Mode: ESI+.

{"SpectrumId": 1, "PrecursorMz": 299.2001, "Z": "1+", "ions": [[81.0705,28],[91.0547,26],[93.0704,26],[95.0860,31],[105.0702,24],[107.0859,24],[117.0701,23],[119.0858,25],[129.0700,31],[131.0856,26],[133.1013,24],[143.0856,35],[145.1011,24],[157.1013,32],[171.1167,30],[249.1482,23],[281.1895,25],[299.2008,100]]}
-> Ion formula C20H27O2+; adduct and structure open. (p = 1.00). Retention time: 583 s.
Annotated peaks: 299.2008 C20H27O2+ (precursor); 281.1895 C20H25O+ (H2O lost); 171.1167 C13H15+; 157.1013 C12H13+; 143.0856 C11H11+; 131.0856 C10H11+; 129.0700 C10H9+; 119.0858 C9H11+; 117.0701 C9H9+; 107.0859 C8H11+; 105.0702 C8H9+; 95.0860 C7H11+; 93.0704 C7H9+; 91.0547 C7H7+; 81.0705 C6H9+

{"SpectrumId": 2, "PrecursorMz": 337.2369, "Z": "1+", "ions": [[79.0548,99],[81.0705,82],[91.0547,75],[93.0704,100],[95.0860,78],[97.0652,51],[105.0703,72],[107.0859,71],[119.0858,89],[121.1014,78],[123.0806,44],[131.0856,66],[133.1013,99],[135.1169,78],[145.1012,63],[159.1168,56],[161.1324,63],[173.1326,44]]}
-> Ion formula C20H33O4+; adduct and structure open. (p = 1.00). Retention time: 582 s.
Annotated peaks: 173.1326 C13H17+; 161.1324 C12H17+; 159.1168 C12H15+; 135.1169 C10H15+; 131.0856 C10H11+; 123.0806 C8H11O+; 121.1014 C9H13+; 119.0858 C9H11+; 107.0859 C8H11+; 105.0703 C8H9+; 97.0652 C6H9O+; 95.0860 C7H11+; 93.0704 C7H9+; 91.0547 C7H7+; 81.0705 C6H9+; 79.0548 C6H7+

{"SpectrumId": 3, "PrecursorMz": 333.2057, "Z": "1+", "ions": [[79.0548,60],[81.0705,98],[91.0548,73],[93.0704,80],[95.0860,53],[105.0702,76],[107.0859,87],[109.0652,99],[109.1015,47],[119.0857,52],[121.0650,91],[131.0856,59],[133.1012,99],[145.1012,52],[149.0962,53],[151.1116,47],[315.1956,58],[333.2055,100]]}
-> Ion formula C20H29O4+; adduct and structure open. (p = 1.00). Retention time: 586 s.
Annotated peaks: 333.2055 C20H29O4+ (precursor); 315.1956 C20H27O3+ (H2O lost); 151.1116 C10H15O+; 149.0962 C10H13O+; 131.0856 C10H11+; 121.0650 C8H9O+; 119.0857 C9H11+; 109.1015 C8H13+; 109.0652 C7H9O+; 107.0859 C8H11+; 105.0702 C8H9+; 95.0860 C7H11+; 93.0704 C7H9+; 91.0548 C7H7+; 81.0705 C6H9+; 79.0548 C6H7+

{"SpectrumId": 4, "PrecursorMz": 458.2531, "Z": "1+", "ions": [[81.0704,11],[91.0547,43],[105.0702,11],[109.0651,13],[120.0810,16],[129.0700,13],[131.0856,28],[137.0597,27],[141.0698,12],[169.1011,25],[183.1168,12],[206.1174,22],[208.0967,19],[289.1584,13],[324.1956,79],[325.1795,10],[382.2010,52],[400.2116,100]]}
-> Ion formula C26H36NO6+; adduct and structure open. (p = 0.93). Retention time: 580 s.
Annotated peaks: 400.2116 C23H30NO5+ (C3H6O lost); 382.2010 C23H28NO4+ (C3H8O2 lost); 325.1795 C21H25O3+; 324.1956 C21H26NO2+; 208.0967 C11H14NO3+; 206.1174 C12H16NO2+; 183.1168 C14H15+; 169.1011 C13H13+; 141.0698 C11H9+; 137.0597 C8H9O2+; 131.0856 C10H11+; 129.0700 C10H9+; 120.0810 C8H10N+; 109.0651 C7H9O+; 105.0702 C8H9+; 91.0547 C7H7+; 81.0704 C6H9+

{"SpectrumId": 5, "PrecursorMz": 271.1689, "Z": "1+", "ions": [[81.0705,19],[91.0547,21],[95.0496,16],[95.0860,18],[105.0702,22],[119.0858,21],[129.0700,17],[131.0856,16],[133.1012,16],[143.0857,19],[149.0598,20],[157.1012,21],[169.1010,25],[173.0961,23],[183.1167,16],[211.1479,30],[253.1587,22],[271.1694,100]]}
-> Ion formula C18H23O2+; adduct and structure open. (p = 1.00). Retention time: 579 s.
Annotated peaks: 271.1694 C18H23O2+ (precursor); 253.1587 C18H21O+ (H2O lost); 211.1479 C16H19+ (C2H4O2 lost); 183.1167 C14H15+ (C4H8O2 lost); 173.0961 C12H13O+ (C6H10O lost); 169.1010 C13H13+; 157.1012 C12H13+; 149.0598 C9H9O2+; 143.0857 C11H11+; 131.0856 C10H11+; 129.0700 C10H9+; 119.0858 C9H11+; 105.0702 C8H9+; 95.0860 C7H11+; 95.0496 C6H7O+; 91.0547 C7H7+; 81.0705 C6H9+

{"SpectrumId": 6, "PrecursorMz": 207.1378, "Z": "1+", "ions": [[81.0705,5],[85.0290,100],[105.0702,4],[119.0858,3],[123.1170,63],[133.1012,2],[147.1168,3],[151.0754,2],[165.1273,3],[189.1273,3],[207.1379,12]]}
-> Ion formula C13H19O2+; adduct and structure open. (p = 1.00). Retention time: 585 s.
Annotated peaks: 207.1379 C13H19O2+ (precursor); 123.1170 C9H15+ (C4H4O2 lost); 105.0702 C8H9+; 85.0290 C4H5O2+; 81.0705 C6H9+

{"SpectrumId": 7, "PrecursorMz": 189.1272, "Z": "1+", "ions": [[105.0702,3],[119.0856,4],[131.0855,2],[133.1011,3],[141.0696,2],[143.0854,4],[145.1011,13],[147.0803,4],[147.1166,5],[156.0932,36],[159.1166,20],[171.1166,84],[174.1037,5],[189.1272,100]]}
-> Ion formula C13H17O+; adduct and structure open. (p = 1.00). Retention time: 583 s.
Annotated peaks: 189.1272 C13H17O+ (precursor); 171.1166 C13H15+ (H2O lost); 159.1166 C12H15+ (CH2O lost); 156.0932 C12H12+•; 147.1166 C11H15+ (C2H2O lost); 143.0854 C11H11+ (C2H6O lost); 119.0856 C9H11+ (C4H6O lost)

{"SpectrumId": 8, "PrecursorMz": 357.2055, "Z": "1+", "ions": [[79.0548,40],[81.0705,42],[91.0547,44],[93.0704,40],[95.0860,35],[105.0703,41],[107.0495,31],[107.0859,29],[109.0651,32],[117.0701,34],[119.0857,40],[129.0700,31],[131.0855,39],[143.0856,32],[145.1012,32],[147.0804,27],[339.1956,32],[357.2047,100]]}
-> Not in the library, but it fragments like Gestoden (C#CC1(O)C=CC2C3CC=C4CC(=O)CCC4C3CCC21CC) offset by +46.0055 = +CH2O2. So [M+H]+ of C22H28O4. The formula is firmer than the structure. Retention time: 587 s.
Annotated peaks: 357.2047 C22H29O4+ (precursor); 339.1956 C22H27O3+ (H2O lost); 143.0856 C11H11+; 131.0855 C10H11+; 129.0700 C10H9+; 119.0857 C9H11+; 117.0701 C9H9+; 109.0651 C7H9O+; 107.0859 C8H11+; 107.0495 C7H7O+; 105.0703 C8H9+; 95.0860 C7H11+; 93.0704 C7H9+; 91.0547 C7H7+; 81.0705 C6H9+; 79.0548 C6H7+

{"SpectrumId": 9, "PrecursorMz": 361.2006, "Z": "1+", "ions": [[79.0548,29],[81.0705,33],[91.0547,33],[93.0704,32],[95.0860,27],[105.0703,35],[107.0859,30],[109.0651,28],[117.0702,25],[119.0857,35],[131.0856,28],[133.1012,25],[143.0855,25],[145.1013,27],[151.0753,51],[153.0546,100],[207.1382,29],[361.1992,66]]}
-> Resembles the [M+H]+ spectrum of 4-Androsten-11beta-ol-3,17-dione (CC12CC(O)C3C(CCC4=CC(=O)CCC43C)C1CCC2=O, m/z 303.1955); the precursor differs by +C2H2O2. Likely C21H28O5, observed as [M+H]+. The link is tentative. Retention time: 584 s.
Annotated peaks: 361.1992 C21H29O5+ (precursor); 153.0546 C8H9O3+; 151.0753 C9H11O2+; 143.0855 C11H11+; 131.0856 C10H11+; 119.0857 C9H11+; 117.0702 C9H9+; 109.0651 C7H9O+; 107.0859 C8H11+; 105.0703 C8H9+; 95.0860 C7H11+; 93.0704 C7H9+; 91.0547 C7H7+; 81.0705 C6H9+; 79.0548 C6H7+

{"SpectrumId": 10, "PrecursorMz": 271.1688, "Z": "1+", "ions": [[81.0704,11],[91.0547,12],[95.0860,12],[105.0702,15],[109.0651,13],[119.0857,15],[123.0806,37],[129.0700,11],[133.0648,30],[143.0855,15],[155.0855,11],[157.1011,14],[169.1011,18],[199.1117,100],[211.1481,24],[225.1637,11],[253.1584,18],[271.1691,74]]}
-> Ion formula C18H23O2+; adduct and structure open. (p = 1.00). Retention time: 586 s.
Annotated peaks: 271.1691 C18H23O2+ (precursor); 253.1584 C18H21O+ (H2O lost); 225.1637 C17H21+ (CH2O2 lost); 211.1481 C16H19+ (C2H4O2 lost); 199.1117 C14H15O+ (C4H8O lost); 169.1011 C13H13+; 157.1011 C12H13+; 155.0855 C12H11+; 143.0855 C11H11+; 133.0648 C9H9O+; 129.0700 C10H9+; 123.0806 C8H11O+; 119.0857 C9H11+; 109.0651 C7H9O+; 105.0702 C8H9+; 95.0860 C7H11+; 91.0547 C7H7+; 81.0704 C6H9+

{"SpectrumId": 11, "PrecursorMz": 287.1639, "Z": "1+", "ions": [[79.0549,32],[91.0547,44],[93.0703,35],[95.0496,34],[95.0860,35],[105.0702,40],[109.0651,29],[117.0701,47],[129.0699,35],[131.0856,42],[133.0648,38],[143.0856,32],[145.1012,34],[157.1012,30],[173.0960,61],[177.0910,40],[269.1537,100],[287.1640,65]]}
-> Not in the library, but it fragments like a known compound (CCCCC=CC=CC1=C(C=CCCCCC(=O)O)CCC1=O) offset by -30.0470 = -C2H6. Ion C18H23O3+, neutral C18H22O3. The formula is firmer than the structure. Retention time: 579 s.
Annotated peaks: 287.1640 C18H23O3+ (precursor); 269.1537 C18H21O2+ (H2O lost); 173.0960 C12H13O+; 157.1012 C12H13+; 143.0856 C11H11+; 133.0648 C9H9O+; 131.0856 C10H11+; 129.0699 C10H9+; 117.0701 C9H9+; 105.0702 C8H9+; 95.0860 C7H11+; 95.0496 C6H7O+; 93.0703 C7H9+; 91.0547 C7H7+; 79.0549 C6H7+

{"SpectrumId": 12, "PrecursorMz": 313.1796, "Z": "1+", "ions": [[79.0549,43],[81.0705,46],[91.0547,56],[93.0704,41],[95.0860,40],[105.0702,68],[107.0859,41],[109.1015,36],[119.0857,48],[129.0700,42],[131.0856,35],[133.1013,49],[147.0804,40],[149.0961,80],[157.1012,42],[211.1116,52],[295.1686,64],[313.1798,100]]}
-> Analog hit: Plomestane | C#CCC12CCC(=O)C=C1CCC1C3CCC(=O)C3(C)CCC12 | [M+H]+ | delta +1.9793 | +O -CH2. Formula C20H24O3, [M+H]+. The formula is firmer than the structure. Retention time: 588 s.
Annotated peaks: 313.1798 C20H25O3+ (precursor); 295.1686 C20H23O2+ (H2O lost); 157.1012 C12H13+; 149.0961 C10H13O+; 131.0856 C10H11+; 129.0700 C10H9+; 119.0857 C9H11+; 107.0859 C8H11+; 105.0702 C8H9+; 95.0860 C7H11+; 93.0704 C7H9+; 91.0547 C7H7+; 81.0705 C6H9+; 79.0549 C6H7+

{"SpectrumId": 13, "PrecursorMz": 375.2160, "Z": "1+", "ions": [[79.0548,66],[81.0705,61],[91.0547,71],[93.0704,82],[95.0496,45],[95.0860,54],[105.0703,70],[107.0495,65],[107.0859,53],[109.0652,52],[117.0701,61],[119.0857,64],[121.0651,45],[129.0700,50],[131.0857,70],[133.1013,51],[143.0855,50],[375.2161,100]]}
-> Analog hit: Bufarenogin | CC12CCC(O)CC1CCC1C2C(=O)C(O)C2(C)C(c3ccc(=O)oc3)CCC12O | [M+H]+ | delta -42.0106 | -C2H2O. That gives C22H30O5 ([M+H]+). The scaffold is a hypothesis. Retention time: 578 s.
Annotated peaks: 375.2161 C22H31O5+ (precursor); 143.0855 C11H11+; 131.0857 C10H11+; 129.0700 C10H9+; 121.0651 C8H9O+; 119.0857 C9H11+; 117.0701 C9H9+; 109.0652 C7H9O+; 107.0859 C8H11+; 107.0495 C7H7O+; 105.0703 C8H9+; 95.0860 C7H11+; 95.0496 C6H7O+; 93.0704 C7H9+; 91.0547 C7H7+; 81.0705 C6H9+; 79.0548 C6H7+

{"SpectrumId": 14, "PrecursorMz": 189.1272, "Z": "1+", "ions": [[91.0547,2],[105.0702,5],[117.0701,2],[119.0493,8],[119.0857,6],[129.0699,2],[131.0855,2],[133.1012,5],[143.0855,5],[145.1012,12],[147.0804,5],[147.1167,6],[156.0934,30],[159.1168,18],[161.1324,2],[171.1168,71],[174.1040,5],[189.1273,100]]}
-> Ion formula C13H17O+; adduct and structure open. (p = 1.00). Retention time: 589 s.
Annotated peaks: 189.1273 C13H17O+ (precursor); 171.1168 C13H15+ (H2O lost); 159.1168 C12H15+ (CH2O lost); 156.0934 C12H12+•; 147.1167 C11H15+ (C2H2O lost); 143.0855 C11H11+ (C2H6O lost); 119.0857 C9H11+ (C4H6O lost); 119.0493 C8H7O+ (C5H10 lost); 105.0702 C8H9+ (C5H8O lost)

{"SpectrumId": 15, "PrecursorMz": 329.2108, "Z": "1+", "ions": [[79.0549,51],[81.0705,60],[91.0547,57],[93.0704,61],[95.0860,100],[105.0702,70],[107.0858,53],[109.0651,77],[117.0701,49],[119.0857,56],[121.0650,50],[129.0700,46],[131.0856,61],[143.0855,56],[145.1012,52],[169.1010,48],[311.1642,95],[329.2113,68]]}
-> Ion formula C21H29O3+; adduct and structure open. (p = 0.99). Retention time: 590 s.
Annotated peaks: 329.2113 C21H29O3+ (precursor); 169.1010 C13H13+; 143.0855 C11H11+; 131.0856 C10H11+; 129.0700 C10H9+; 121.0650 C8H9O+; 119.0857 C9H11+; 117.0701 C9H9+; 109.0651 C7H9O+; 107.0858 C8H11+; 105.0702 C8H9+; 95.0860 C7H11+; 93.0704 C7H9+; 91.0547 C7H7+; 81.0705 C6H9+; 79.0549 C6H7+

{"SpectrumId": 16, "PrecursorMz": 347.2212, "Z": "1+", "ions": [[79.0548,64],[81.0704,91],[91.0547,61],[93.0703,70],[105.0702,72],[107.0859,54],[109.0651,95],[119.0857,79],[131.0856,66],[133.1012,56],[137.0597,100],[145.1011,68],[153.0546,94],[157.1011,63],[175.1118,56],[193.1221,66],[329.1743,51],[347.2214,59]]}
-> Ion formula C21H31O4+; adduct and structure open. (p = 1.00). Retention time: 580 s.
Annotated peaks: 347.2214 C21H31O4+ (precursor); 193.1221 C12H17O2+; 175.1118 C12H15O+; 157.1011 C12H13+; 153.0546 C8H9O3+; 137.0597 C8H9O2+; 131.0856 C10H11+; 119.0857 C9H11+; 109.0651 C7H9O+; 107.0859 C8H11+; 105.0702 C8H9+; 93.0703 C7H9+; 91.0547 C7H7+; 81.0704 C6H9+; 79.0548 C6H7+

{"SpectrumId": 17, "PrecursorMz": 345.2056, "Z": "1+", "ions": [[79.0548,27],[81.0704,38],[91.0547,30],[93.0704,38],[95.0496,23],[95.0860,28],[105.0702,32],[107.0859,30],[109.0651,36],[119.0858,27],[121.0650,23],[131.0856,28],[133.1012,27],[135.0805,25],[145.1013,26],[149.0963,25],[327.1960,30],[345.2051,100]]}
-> Ion formula C21H29O4+; adduct and structure open. (p = 1.00). Retention time: 578 s.
Annotated peaks: 345.2051 C21H29O4+ (precursor); 327.1960 C21H27O3+ (H2O lost); 149.0963 C10H13O+; 135.0805 C9H11O+; 131.0856 C10H11+; 121.0650 C8H9O+; 119.0858 C9H11+; 109.0651 C7H9O+; 107.0859 C8H11+; 105.0702 C8H9+; 95.0860 C7H11+; 95.0496 C6H7O+; 93.0704 C7H9+; 91.0547 C7H7+; 81.0704 C6H9+; 79.0548 C6H7+

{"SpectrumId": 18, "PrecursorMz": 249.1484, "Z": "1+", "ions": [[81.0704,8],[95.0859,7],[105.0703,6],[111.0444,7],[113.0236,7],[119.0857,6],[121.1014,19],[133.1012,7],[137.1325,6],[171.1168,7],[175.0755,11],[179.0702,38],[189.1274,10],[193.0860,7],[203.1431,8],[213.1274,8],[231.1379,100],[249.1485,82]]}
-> Ion formula C15H21O3+; adduct and structure open. (p = 1.00). Retention time: 579 s.
Annotated peaks: 249.1485 C15H21O3+ (precursor); 231.1379 C15H19O2+ (H2O lost); 213.1274 C15H17O+ (2 H2O lost); 203.1431 C14H19O+ (CH2O2 lost); 193.0860 C11H13O3+ (C4H8 lost); 189.1274 C13H17O+ (C2H4O2 lost); 179.0702 C10H11O3+ (C5H10 lost); 175.0755 C11H11O2+ (C4H10O lost); 171.1168 C13H15+ (C2H6O3 lost); 137.1325 C10H17+; 121.1014 C9H13+; 119.0857 C9H11+; 113.0236 C5H5O3+; 111.0444 C6H7O2+; 105.0703 C8H9+; 95.0859 C7H11+; 81.0704 C6H9+

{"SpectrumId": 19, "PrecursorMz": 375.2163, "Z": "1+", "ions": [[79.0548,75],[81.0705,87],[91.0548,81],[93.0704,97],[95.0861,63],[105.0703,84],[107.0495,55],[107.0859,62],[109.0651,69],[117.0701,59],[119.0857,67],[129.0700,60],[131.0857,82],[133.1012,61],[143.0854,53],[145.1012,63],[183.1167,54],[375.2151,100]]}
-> Ion formula C22H31O5+; adduct and structure open. (p = 1.00). Retention time: 584 s.
Annotated peaks: 375.2151 C22H31O5+ (precursor); 183.1167 C14H15+; 143.0854 C11H11+; 131.0857 C10H11+; 129.0700 C10H9+; 119.0857 C9H11+; 117.0701 C9H9+; 109.0651 C7H9O+; 107.0859 C8H11+; 107.0495 C7H7O+; 105.0703 C8H9+; 95.0861 C7H11+; 93.0704 C7H9+; 91.0548 C7H7+; 81.0705 C6H9+; 79.0548 C6H7+

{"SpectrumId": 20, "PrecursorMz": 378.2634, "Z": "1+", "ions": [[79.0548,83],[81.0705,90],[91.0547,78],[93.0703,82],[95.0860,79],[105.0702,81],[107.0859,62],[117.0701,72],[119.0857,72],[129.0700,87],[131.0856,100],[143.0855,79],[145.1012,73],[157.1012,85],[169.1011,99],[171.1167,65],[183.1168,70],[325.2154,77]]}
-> C22H36NO4+; most likely C22H32O4 as [M+NH4]+. No structure assigned. (p = 0.94). Retention time: 581 s.
Annotated peaks: 325.2154 C22H29O2+ (2 H2O + NH3 lost); 183.1168 C14H15+; 171.1167 C13H15+; 169.1011 C13H13+; 157.1012 C12H13+; 143.0855 C11H11+; 131.0856 C10H11+; 129.0700 C10H9+; 119.0857 C9H11+; 117.0701 C9H9+; 107.0859 C8H11+; 105.0702 C8H9+; 95.0860 C7H11+; 93.0703 C7H9+; 91.0547 C7H7+; 81.0705 C6H9+; 79.0548 C6H7+
Ranked candidates for C22H32O4 [M+NH4]+: 47% Iloprost, CC#CCC(C)C(O)C=CC1C(O)CC2CC(=CCCCC(=O)O)CC21; 53% other

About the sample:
Source given for the study: environmental samples
Instrument: Q Exactive
Sample: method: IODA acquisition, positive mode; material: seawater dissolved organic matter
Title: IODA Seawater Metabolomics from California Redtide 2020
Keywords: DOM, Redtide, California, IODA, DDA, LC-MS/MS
